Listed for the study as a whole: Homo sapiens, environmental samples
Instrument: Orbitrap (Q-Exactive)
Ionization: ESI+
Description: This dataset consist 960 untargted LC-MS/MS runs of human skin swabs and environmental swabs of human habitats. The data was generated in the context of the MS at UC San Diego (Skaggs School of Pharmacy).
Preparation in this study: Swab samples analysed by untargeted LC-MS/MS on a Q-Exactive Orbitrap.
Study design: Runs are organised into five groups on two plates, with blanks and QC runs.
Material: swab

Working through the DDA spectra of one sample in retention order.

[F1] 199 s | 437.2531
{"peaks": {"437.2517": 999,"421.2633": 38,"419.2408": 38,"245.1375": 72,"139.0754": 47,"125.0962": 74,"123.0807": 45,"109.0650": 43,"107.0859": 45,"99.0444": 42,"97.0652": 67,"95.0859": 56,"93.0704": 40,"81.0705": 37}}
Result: Best formula C24H36O7 as [M+H]+; not identified further.
Peak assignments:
  437.2517 precursor
  245.1375 C12H21O5+
  139.0754 C8H11O2+
  109.0650 C7H9O+
  107.0859 C8H11+
  99.0444 C5H7O2+
  97.0652 C6H9O+
  95.0859 C7H11+
  93.0704 C7H9+
  81.0705 C6H9+

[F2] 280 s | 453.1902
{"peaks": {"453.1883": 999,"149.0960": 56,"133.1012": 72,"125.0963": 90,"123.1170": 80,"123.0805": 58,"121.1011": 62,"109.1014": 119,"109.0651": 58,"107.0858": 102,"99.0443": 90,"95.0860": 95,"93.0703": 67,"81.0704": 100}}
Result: The ion is best explained as C26H29O7+.
Peak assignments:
  453.1883 precursor
  123.1170 C9H15+
  109.1014 C8H13+
  109.0651 C7H9O+
  107.0858 C8H11+
  99.0443 C5H7O2+
  95.0860 C7H11+
  93.0703 C7H9+
  81.0704 C6H9+

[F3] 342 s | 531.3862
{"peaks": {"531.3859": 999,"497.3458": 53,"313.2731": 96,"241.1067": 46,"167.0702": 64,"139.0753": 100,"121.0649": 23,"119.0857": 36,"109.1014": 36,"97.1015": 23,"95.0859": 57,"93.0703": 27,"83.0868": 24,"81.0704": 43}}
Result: Ion C27H56NaO8+, likely [M+Na]+ of C27H56O8; structure open. This ion alone may not settle the call. (p = 0.90).
Peak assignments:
  531.3859 precursor
  313.2731 C19H37O3+
  167.0702 C9H11O3+
  139.0753 C8H11O2+
  121.0649 C8H9O+
  119.0857 C9H11+
  109.1014 C8H13+
  97.1015 C7H13+
  95.0859 C7H11+
  93.0703 C7H9+
  81.0704 C6H9+

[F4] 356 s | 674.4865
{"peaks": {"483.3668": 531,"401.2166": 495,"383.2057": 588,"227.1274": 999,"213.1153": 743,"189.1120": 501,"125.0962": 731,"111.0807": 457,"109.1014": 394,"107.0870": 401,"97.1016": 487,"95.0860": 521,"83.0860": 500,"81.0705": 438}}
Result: Composition C36H68NO10+; not identified further. (p = 1.00).
Peak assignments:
  483.3668 C28H51O6+
  401.2166 C20H33O8+
  227.1274 C12H19O4+
  213.1153 C14H15NO+•
  189.1120 C9H17O4+
  111.0807 C7H11O+
  109.1014 C8H13+
  97.1016 C7H13+
  95.0860 C7H11+
  83.0860 C6H11+
  81.0705 C6H9+
